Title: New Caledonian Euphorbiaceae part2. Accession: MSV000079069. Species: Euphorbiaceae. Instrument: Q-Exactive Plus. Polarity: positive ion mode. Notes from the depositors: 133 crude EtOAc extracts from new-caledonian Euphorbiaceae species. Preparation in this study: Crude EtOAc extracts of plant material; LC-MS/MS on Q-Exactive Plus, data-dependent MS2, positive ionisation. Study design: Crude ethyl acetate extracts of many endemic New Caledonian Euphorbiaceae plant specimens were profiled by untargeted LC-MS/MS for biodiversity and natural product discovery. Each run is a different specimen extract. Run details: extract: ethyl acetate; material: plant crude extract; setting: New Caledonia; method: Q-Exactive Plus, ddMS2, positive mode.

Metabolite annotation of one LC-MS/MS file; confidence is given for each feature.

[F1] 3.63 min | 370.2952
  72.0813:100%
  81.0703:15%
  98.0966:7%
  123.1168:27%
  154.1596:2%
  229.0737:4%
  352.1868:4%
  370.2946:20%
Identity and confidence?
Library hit: Methyl 1,2,2,6,6-pentamethyl-4-piperidinyl sebacate; C21H39NO4; [M+H]+; COC(=O)CCCCCCCCC(=O)OC1CC(C)(C)N(C)C(C)(C)C1.
Peaks:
m/z 370.2946 precursor
m/z 154.1596 C10H20N+
m/z 123.1168 C9H15+
m/z 98.0966 C6H12N+
m/z 81.0703 C6H9+
m/z 72.0813 C4H10N+

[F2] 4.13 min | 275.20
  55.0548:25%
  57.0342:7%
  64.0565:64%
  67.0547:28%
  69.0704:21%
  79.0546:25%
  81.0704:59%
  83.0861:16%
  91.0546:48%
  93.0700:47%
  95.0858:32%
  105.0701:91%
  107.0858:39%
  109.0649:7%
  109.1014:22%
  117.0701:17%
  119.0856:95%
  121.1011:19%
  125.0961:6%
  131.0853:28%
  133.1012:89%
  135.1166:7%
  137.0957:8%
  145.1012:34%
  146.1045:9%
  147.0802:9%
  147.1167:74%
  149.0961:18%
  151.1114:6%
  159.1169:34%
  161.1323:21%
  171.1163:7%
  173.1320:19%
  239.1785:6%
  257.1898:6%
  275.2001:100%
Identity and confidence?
C18H28O3, seen as [M+H-H2O]+: FA 18:4;O. The places of the oxygens and of any double bond are not determined. (fatty acid).
Peaks:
m/z 275.2001 precursor
m/z 257.1898 C18H25O+
m/z 173.1320 C13H17+
m/z 171.1163 C13H15+
m/z 161.1323 C12H17+
m/z 159.1169 C12H15+
m/z 149.0961 C10H13O+
m/z 147.1167 C11H15+
m/z 145.1012 C11H13+
m/z 137.0957 C9H13O+
m/z 133.1012 C10H13+
m/z 131.0853 C10H11+
m/z 125.0961 C8H13O+
m/z 119.0856 C9H11+
m/z 117.0701 C9H9+
m/z 109.1014 C8H13+
m/z 109.0649 C7H9O+
m/z 107.0858 C8H11+
m/z 105.0701 C8H9+
m/z 95.0858 C7H11+
m/z 93.0700 C7H9+
m/z 91.0546 C7H7+
m/z 83.0861 C6H11+
m/z 81.0704 C6H9+
m/z 79.0546 C6H7+
m/z 69.0704 C5H9+
m/z 67.0547 C5H7+
m/z 57.0342 C3H5O+
m/z 55.0548 C4H7+

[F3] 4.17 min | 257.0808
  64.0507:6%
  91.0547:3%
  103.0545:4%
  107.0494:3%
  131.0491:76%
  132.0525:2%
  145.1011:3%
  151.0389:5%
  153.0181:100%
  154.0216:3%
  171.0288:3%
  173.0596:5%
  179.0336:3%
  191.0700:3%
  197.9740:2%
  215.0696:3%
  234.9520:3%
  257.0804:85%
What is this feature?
Neutral formula C15H12O4 ([M+H]+); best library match Pinocembrin, SMILES O=C1CC(c2ccccc2)Oc2cc(O)cc(O)c21.
Peaks:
m/z 257.0804 precursor
m/z 191.0700 C11H11O3+
m/z 179.0336 C9H7O4+
m/z 173.0596 C11H9O2+
m/z 153.0181 C7H5O4+
m/z 151.0389 C8H7O3+
m/z 131.0491 C9H7O+
m/z 107.0494 C7H7O+
m/z 103.0545 C8H7+

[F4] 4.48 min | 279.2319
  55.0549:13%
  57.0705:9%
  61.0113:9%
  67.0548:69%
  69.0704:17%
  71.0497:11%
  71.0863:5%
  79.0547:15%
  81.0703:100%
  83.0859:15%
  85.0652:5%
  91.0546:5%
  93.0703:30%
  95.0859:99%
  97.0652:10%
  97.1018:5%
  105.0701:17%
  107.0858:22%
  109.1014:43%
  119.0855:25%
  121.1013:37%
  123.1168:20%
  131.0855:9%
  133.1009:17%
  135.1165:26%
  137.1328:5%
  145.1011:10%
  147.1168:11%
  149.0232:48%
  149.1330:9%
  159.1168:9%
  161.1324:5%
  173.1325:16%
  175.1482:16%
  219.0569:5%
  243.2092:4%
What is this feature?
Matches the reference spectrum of FA 18:2;O: C18H32O3, ion [M+H-H2O]+. The places of the oxygens and of any double bond are not determined. Compound class: fatty acid.
Peaks:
m/z 149.1330 C11H17+
m/z 147.1168 C11H15+
m/z 145.1011 C11H13+
m/z 137.1328 C10H17+
m/z 133.1009 C10H13+
m/z 131.0855 C10H11+
m/z 123.1168 C9H15+
m/z 119.0855 C9H11+
m/z 109.1014 C8H13+
m/z 107.0858 C8H11+
m/z 105.0701 C8H9+
m/z 97.1018 C7H13+
m/z 97.0652 C6H9O+
m/z 95.0859 C7H11+
m/z 93.0703 C7H9+
m/z 91.0546 C7H7+
m/z 85.0652 C5H9O+
m/z 83.0859 C6H11+
m/z 81.0703 C6H9+
m/z 79.0547 C6H7+
m/z 71.0863 C5H11+
m/z 71.0497 C4H7O+
m/z 69.0704 C5H9+
m/z 67.0548 C5H7+
m/z 57.0705 C4H9+
m/z 55.0549 C4H7+

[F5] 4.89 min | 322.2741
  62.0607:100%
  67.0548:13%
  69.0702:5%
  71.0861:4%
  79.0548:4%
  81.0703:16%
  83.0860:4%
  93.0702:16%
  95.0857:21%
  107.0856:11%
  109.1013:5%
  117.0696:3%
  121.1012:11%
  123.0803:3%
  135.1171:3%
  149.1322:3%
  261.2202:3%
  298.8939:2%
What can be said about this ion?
C20H35NO2, seen as [M+H]+: NAE 18:3. Belongs to N-acylethanolamine.
Peaks:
m/z 109.1013 C8H13+
m/z 107.0856 C8H11+
m/z 95.0857 C7H11+
m/z 93.0702 C7H9+
m/z 81.0703 C6H9+
m/z 79.0548 C6H7+
m/z 67.0548 C5H7+
m/z 62.0607 C2H8NO+

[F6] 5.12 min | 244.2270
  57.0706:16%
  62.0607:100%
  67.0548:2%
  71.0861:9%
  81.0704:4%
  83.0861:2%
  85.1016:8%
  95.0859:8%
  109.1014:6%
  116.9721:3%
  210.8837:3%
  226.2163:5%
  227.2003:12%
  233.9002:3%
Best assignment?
Level 2: N-lauroylethanolamine | C14H29NO2 | [M+H]+ | CCCCCCCCCCCC(=O)NCCO In shorthand, NAE 12:0. Chain isomers are possible.
Peaks:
m/z 227.2003 C14H27O2+
m/z 226.2163 C14H28NO+
m/z 109.1014 C8H13+
m/z 95.0859 C7H11+
m/z 81.0704 C6H9+
m/z 71.0861 C5H11+
m/z 67.0548 C5H7+
m/z 62.0607 C2H8NO+
m/z 57.0706 C4H9+

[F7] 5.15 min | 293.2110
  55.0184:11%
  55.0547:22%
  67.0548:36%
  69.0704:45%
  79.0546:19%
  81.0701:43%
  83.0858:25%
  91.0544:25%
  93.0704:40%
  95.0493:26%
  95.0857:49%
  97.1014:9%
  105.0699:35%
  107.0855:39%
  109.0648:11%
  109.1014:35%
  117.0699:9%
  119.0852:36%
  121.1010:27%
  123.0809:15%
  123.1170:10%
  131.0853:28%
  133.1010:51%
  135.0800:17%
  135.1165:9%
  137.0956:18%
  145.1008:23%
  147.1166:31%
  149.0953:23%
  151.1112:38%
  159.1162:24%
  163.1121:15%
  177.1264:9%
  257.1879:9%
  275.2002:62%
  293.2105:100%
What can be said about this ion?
FA 18:3;O2, C18H30O4, [M+H-H2O]+ (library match).
Peaks:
m/z 293.2105 precursor
m/z 275.2002 C18H27O2+
m/z 163.1121 C11H15O+
m/z 159.1162 C12H15+
m/z 151.1112 C10H15O+
m/z 147.1166 C11H15+
m/z 145.1008 C11H13+
m/z 137.0956 C9H13O+
m/z 135.0800 C9H11O+
m/z 133.1010 C10H13+
m/z 131.0853 C10H11+
m/z 123.1170 C9H15+
m/z 123.0809 C8H11O+
m/z 119.0852 C9H11+
m/z 117.0699 C9H9+
m/z 109.1014 C8H13+
m/z 109.0648 C7H9O+
m/z 107.0855 C8H11+
m/z 105.0699 C8H9+
m/z 97.1014 C7H13+
m/z 95.0857 C7H11+
m/z 95.0493 C6H7O+
m/z 93.0704 C7H9+
m/z 91.0544 C7H7+
m/z 83.0858 C6H11+
m/z 81.0701 C6H9+
m/z 79.0546 C6H7+
m/z 69.0704 C5H9+
m/z 67.0548 C5H7+
m/z 55.0547 C4H7+
m/z 55.0184 C3H3O+

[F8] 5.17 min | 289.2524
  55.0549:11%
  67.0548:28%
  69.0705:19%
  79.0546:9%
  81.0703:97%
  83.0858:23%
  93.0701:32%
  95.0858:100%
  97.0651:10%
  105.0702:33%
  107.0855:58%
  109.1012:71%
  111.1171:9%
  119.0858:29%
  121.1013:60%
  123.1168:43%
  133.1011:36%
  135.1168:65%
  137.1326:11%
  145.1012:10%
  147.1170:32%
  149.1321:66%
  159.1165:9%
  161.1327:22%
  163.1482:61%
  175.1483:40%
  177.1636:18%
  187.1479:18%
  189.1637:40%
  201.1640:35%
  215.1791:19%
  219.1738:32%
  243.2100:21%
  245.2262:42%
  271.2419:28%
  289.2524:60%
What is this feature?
C20H34O2, seen as [M+H-H2O]+: FA 20:3.
Peaks:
m/z 289.2524 precursor
m/z 271.2419 C20H31+
m/z 245.2262 C18H29+
m/z 215.1791 C16H23+
m/z 201.1640 C15H21+
m/z 189.1637 C14H21+
m/z 187.1479 C14H19+
m/z 177.1636 C13H21+
m/z 175.1483 C13H19+
m/z 163.1482 C12H19+
m/z 161.1327 C12H17+
m/z 159.1165 C12H15+
m/z 149.1321 C11H17+
m/z 147.1170 C11H15+
m/z 145.1012 C11H13+
m/z 137.1326 C10H17+
m/z 133.1011 C10H13+
m/z 123.1168 C9H15+
m/z 119.0858 C9H11+
m/z 109.1012 C8H13+
m/z 107.0855 C8H11+
m/z 105.0702 C8H9+
m/z 97.0651 C6H9O+
m/z 95.0858 C7H11+
m/z 93.0701 C7H9+
m/z 83.0858 C6H11+
m/z 81.0703 C6H9+
m/z 79.0546 C6H7+
m/z 69.0705 C5H9+
m/z 67.0548 C5H7+
m/z 55.0549 C4H7+

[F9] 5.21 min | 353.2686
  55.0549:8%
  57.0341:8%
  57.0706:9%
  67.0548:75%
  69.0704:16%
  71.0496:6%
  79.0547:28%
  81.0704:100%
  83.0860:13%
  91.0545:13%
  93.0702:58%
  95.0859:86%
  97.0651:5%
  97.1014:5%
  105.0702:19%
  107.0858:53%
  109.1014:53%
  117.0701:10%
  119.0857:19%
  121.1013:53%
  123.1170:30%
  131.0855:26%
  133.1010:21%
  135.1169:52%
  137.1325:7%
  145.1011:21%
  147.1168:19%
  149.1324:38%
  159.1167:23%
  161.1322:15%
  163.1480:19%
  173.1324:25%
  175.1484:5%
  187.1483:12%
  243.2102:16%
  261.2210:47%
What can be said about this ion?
Lipid MG 18:3 (C21H36O4, [M+H]+), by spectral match. (monoacylglycerol).
Peaks:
m/z 261.2210 C18H29O+
m/z 243.2102 C18H27+
m/z 187.1483 C14H19+
m/z 175.1484 C13H19+
m/z 173.1324 C13H17+
m/z 163.1480 C12H19+
m/z 161.1322 C12H17+
m/z 159.1167 C12H15+
m/z 149.1324 C11H17+
m/z 147.1168 C11H15+
m/z 145.1011 C11H13+
m/z 137.1325 C10H17+
m/z 133.1010 C10H13+
m/z 131.0855 C10H11+
m/z 123.1170 C9H15+
m/z 119.0857 C9H11+
m/z 117.0701 C9H9+
m/z 109.1014 C8H13+
m/z 107.0858 C8H11+
m/z 105.0702 C8H9+
m/z 97.1014 C7H13+
m/z 95.0859 C7H11+
m/z 93.0702 C7H9+
m/z 91.0545 C7H7+
m/z 83.0860 C6H11+
m/z 81.0704 C6H9+
m/z 79.0547 C6H7+
m/z 71.0496 C4H7O+
m/z 69.0704 C5H9+
m/z 67.0548 C5H7+
m/z 57.0706 C4H9+
m/z 57.0341 C3H5O+
m/z 55.0549 C4H7+

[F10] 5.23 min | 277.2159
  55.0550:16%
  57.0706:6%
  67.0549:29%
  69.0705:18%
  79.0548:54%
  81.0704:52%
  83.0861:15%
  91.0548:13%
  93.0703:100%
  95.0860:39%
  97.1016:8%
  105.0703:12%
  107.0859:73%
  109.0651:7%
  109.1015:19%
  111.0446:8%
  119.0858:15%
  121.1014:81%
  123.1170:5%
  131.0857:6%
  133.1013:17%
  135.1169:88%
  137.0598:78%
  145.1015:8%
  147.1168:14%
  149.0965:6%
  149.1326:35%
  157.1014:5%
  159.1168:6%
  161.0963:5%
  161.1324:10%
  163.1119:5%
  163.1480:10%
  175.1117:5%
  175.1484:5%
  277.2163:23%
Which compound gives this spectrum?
Lipid FA 18:3;O (C18H30O3, [M+H-H2O]+), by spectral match. Class: fatty acid.
Peaks:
m/z 277.2163 precursor
m/z 175.1484 C13H19+
m/z 163.1480 C12H19+
m/z 161.1324 C12H17+
m/z 159.1168 C12H15+
m/z 149.1326 C11H17+
m/z 147.1168 C11H15+
m/z 145.1015 C11H13+
m/z 137.0598 C8H9O2+
m/z 133.1013 C10H13+
m/z 131.0857 C10H11+
m/z 123.1170 C9H15+
m/z 119.0858 C9H11+
m/z 109.1015 C8H13+
m/z 109.0651 C7H9O+
m/z 107.0859 C8H11+
m/z 105.0703 C8H9+
m/z 97.1016 C7H13+
m/z 95.0860 C7H11+
m/z 93.0703 C7H9+
m/z 91.0548 C7H7+
m/z 83.0861 C6H11+
m/z 81.0704 C6H9+
m/z 79.0548 C6H7+
m/z 69.0705 C5H9+
m/z 67.0549 C5H7+
m/z 57.0706 C4H9+
m/z 55.0550 C4H7+

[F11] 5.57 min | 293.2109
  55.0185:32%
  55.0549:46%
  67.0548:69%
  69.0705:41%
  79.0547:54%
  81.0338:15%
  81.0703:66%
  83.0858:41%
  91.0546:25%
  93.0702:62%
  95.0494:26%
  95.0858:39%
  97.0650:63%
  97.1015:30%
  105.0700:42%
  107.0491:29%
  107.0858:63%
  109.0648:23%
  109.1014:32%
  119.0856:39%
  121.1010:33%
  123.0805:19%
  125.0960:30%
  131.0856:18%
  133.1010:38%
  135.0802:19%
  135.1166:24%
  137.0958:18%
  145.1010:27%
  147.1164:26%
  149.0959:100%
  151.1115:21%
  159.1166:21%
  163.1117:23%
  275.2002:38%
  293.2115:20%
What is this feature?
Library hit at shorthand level: FA 18:3;O2 | C18H30O4 | [M+H-H2O]+. Only the carbons, unsaturation and extra oxygens of the chain are known.
Peaks:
m/z 293.2115 precursor
m/z 275.2002 C18H27O2+
m/z 163.1117 C11H15O+
m/z 159.1166 C12H15+
m/z 151.1115 C10H15O+
m/z 149.0959 C10H13O+
m/z 147.1164 C11H15+
m/z 145.1010 C11H13+
m/z 137.0958 C9H13O+
m/z 135.0802 C9H11O+
m/z 133.1010 C10H13+
m/z 131.0856 C10H11+
m/z 125.0960 C8H13O+
m/z 123.0805 C8H11O+
m/z 119.0856 C9H11+
m/z 109.1014 C8H13+
m/z 109.0648 C7H9O+
m/z 107.0858 C8H11+
m/z 107.0491 C7H7O+
m/z 105.0700 C8H9+
m/z 97.1015 C7H13+
m/z 97.0650 C6H9O+
m/z 95.0858 C7H11+
m/z 95.0494 C6H7O+
m/z 93.0702 C7H9+
m/z 91.0546 C7H7+
m/z 83.0858 C6H11+
m/z 81.0703 C6H9+
m/z 79.0547 C6H7+
m/z 69.0705 C5H9+
m/z 67.0548 C5H7+
m/z 55.0549 C4H7+
m/z 55.0185 C3H3O+

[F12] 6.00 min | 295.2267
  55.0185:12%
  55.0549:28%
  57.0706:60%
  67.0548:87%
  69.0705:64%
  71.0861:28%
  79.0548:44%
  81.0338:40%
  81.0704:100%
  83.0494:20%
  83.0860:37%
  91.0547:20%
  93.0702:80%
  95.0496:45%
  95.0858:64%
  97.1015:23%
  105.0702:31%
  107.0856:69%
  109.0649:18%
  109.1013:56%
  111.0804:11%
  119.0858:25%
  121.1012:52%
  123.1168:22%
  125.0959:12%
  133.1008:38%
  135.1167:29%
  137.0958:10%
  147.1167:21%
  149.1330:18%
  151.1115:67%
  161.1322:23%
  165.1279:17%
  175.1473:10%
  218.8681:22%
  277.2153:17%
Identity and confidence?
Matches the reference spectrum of FA 18:3;O: C18H30O3, ion [M+H]+. Compound class: fatty acid.
Peaks:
m/z 165.1279 C11H17O+
m/z 161.1322 C12H17+
m/z 151.1115 C10H15O+
m/z 149.1330 C11H17+
m/z 147.1167 C11H15+
m/z 137.0958 C9H13O+
m/z 133.1008 C10H13+
m/z 125.0959 C8H13O+
m/z 123.1168 C9H15+
m/z 119.0858 C9H11+
m/z 109.1013 C8H13+
m/z 107.0856 C8H11+
m/z 105.0702 C8H9+
m/z 97.1015 C7H13+
m/z 95.0858 C7H11+
m/z 95.0496 C6H7O+
m/z 93.0702 C7H9+
m/z 91.0547 C7H7+
m/z 83.0860 C6H11+
m/z 83.0494 C5H7O+
m/z 81.0704 C6H9+
m/z 81.0338 C5H5O+
m/z 79.0548 C6H7+
m/z 71.0861 C5H11+
m/z 69.0705 C5H9+
m/z 67.0548 C5H7+
m/z 57.0706 C4H9+
m/z 55.0549 C4H7+

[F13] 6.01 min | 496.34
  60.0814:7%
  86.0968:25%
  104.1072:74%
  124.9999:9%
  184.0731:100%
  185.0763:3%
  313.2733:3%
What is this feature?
LPC 16:0, C24H50NO7P, [M+H]+; lysophosphatidylcholine by its class-specific fragments.
Peaks:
m/z 184.0731 C5H15NO4P+
m/z 124.9999 C2H6O4P+
m/z 104.1072 C5H14NO+
m/z 86.0968 C5H12N+
m/z 60.0814 C3H10N+

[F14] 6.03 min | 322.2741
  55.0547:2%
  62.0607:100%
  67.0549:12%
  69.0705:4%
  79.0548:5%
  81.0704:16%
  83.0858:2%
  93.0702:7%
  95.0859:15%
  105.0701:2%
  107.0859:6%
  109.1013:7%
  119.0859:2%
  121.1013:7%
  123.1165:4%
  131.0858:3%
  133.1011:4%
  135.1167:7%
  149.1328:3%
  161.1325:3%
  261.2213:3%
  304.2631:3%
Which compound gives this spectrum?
[M+H]+ of NAE 18:3, C20H35NO2; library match, given at the level the spectrum supports. The chain is known only by its carbons and double bonds. Class: N-acylethanolamine.
Peaks:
m/z 304.2631 C20H34NO+
m/z 261.2213 C18H29O+
m/z 161.1325 C12H17+
m/z 149.1328 C11H17+
m/z 133.1011 C10H13+
m/z 131.0858 C10H11+
m/z 123.1165 C9H15+
m/z 119.0859 C9H11+
m/z 109.1013 C8H13+
m/z 107.0859 C8H11+
m/z 105.0701 C8H9+
m/z 95.0859 C7H11+
m/z 93.0702 C7H9+
m/z 83.0858 C6H11+
m/z 81.0704 C6H9+
m/z 79.0548 C6H7+
m/z 69.0705 C5H9+
m/z 67.0549 C5H7+
m/z 62.0607 C2H8NO+
m/z 55.0547 C4H7+

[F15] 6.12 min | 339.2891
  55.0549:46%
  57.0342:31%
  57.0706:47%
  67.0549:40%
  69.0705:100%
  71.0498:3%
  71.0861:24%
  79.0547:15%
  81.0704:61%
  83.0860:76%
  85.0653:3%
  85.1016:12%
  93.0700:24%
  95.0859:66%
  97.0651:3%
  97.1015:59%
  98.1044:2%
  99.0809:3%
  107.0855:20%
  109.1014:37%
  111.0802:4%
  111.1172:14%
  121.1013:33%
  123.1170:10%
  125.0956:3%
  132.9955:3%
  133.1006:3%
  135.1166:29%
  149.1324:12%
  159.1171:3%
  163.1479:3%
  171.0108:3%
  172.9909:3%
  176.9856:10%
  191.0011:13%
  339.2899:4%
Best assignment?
[M+H-H2O]+ of MG 18:1, C21H40O4; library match, given at the level the spectrum supports. Class: monoacylglycerol.
Peaks:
m/z 339.2899 precursor
m/z 163.1479 C12H19+
m/z 149.1324 C11H17+
m/z 133.1006 C10H13+
m/z 125.0956 C8H13O+
m/z 123.1170 C9H15+
m/z 111.1172 C8H15+
m/z 111.0802 C7H11O+
m/z 109.1014 C8H13+
m/z 107.0855 C8H11+
m/z 99.0809 C6H11O+
m/z 97.1015 C7H13+
m/z 97.0651 C6H9O+
m/z 95.0859 C7H11+
m/z 93.0700 C7H9+
m/z 85.1016 C6H13+
m/z 85.0653 C5H9O+
m/z 83.0860 C6H11+
m/z 81.0704 C6H9+
m/z 79.0547 C6H7+
m/z 71.0861 C5H11+
m/z 71.0498 C4H7O+
m/z 69.0705 C5H9+
m/z 67.0549 C5H7+
m/z 57.0706 C4H9+
m/z 57.0342 C3H5O+
m/z 55.0549 C4H7+

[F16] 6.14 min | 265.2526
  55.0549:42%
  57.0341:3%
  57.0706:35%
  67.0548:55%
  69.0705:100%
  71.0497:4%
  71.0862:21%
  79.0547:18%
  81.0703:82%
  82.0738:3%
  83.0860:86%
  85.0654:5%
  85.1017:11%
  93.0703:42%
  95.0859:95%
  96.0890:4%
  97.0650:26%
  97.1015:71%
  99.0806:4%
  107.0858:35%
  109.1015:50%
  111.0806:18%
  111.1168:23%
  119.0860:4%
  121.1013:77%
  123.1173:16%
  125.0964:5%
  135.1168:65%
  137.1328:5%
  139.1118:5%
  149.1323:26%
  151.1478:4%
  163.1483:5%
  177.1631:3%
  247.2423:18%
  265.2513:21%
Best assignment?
[M+H-H2O]+ of FA 18:1, C18H34O2; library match, given at the level the spectrum supports.
Peaks:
m/z 265.2513 precursor
m/z 247.2423 C18H31+
m/z 177.1631 C13H21+
m/z 163.1483 C12H19+
m/z 151.1478 C11H19+
m/z 149.1323 C11H17+
m/z 139.1118 C9H15O+
m/z 137.1328 C10H17+
m/z 125.0964 C8H13O+
m/z 123.1173 C9H15+
m/z 111.1168 C8H15+
m/z 111.0806 C7H11O+
m/z 109.1015 C8H13+
m/z 107.0858 C8H11+
m/z 99.0806 C6H11O+
m/z 97.1015 C7H13+
m/z 97.0650 C6H9O+
m/z 95.0859 C7H11+
m/z 93.0703 C7H9+
m/z 85.1017 C6H13+
m/z 85.0654 C5H9O+
m/z 83.0860 C6H11+
m/z 81.0703 C6H9+
m/z 79.0547 C6H7+
m/z 71.0862 C5H11+
m/z 71.0497 C4H7O+
m/z 69.0705 C5H9+
m/z 67.0548 C5H7+
m/z 57.0706 C4H9+
m/z 57.0341 C3H5O+
m/z 55.0549 C4H7+

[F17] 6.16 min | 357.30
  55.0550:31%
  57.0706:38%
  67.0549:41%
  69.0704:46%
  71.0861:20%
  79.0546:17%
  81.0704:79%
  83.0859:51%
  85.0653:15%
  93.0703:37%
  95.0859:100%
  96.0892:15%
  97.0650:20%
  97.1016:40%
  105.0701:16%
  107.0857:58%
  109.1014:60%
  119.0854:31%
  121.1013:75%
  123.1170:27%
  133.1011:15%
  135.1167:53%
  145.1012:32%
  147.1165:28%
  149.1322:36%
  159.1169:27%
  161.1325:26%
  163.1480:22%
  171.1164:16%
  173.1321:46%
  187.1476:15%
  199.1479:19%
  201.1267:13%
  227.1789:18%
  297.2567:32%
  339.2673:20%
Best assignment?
C21H40O4, [M+H]+: MG 18:1 or an isomer (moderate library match). The chain is known only by its carbons and double bonds.
Peaks:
m/z 163.1480 C12H19+
m/z 149.1322 C11H17+
m/z 123.1170 C9H15+
m/z 119.0854 C9H11+
m/z 109.1014 C8H13+
m/z 107.0857 C8H11+
m/z 97.1016 C7H13+
m/z 97.0650 C6H9O+
m/z 95.0859 C7H11+
m/z 93.0703 C7H9+
m/z 83.0859 C6H11+
m/z 81.0704 C6H9+
m/z 79.0546 C6H7+
m/z 71.0861 C5H11+
m/z 69.0704 C5H9+
m/z 67.0549 C5H7+
m/z 57.0706 C4H9+
m/z 55.0550 C4H7+

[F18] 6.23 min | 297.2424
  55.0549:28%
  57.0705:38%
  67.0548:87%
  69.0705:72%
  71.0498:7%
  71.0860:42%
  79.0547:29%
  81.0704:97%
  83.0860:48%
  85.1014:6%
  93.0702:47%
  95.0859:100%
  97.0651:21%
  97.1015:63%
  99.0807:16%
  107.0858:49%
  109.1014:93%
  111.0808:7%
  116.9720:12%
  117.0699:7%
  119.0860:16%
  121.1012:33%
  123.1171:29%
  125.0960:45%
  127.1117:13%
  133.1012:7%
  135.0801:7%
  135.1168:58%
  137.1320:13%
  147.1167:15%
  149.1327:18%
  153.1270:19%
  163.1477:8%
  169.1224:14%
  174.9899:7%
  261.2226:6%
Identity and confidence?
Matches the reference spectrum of FA 18:2;O: C18H32O3, ion [M+H]+. Only the carbons, unsaturation and extra oxygens of the chain are known.
Peaks:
m/z 261.2226 C18H29O+
m/z 153.1270 C10H17O+
m/z 149.1327 C11H17+
m/z 147.1167 C11H15+
m/z 137.1320 C10H17+
m/z 135.0801 C9H11O+
m/z 133.1012 C10H13+
m/z 127.1117 C8H15O+
m/z 125.0960 C8H13O+
m/z 123.1171 C9H15+
m/z 119.0860 C9H11+
m/z 117.0699 C9H9+
m/z 111.0808 C7H11O+
m/z 109.1014 C8H13+
m/z 107.0858 C8H11+
m/z 99.0807 C6H11O+
m/z 97.1015 C7H13+
m/z 97.0651 C6H9O+
m/z 95.0859 C7H11+
m/z 93.0702 C7H9+
m/z 83.0860 C6H11+
m/z 81.0704 C6H9+
m/z 79.0547 C6H7+
m/z 71.0860 C5H11+
m/z 71.0498 C4H7O+
m/z 69.0705 C5H9+
m/z 67.0548 C5H7+
m/z 57.0705 C4H9+
m/z 55.0549 C4H7+
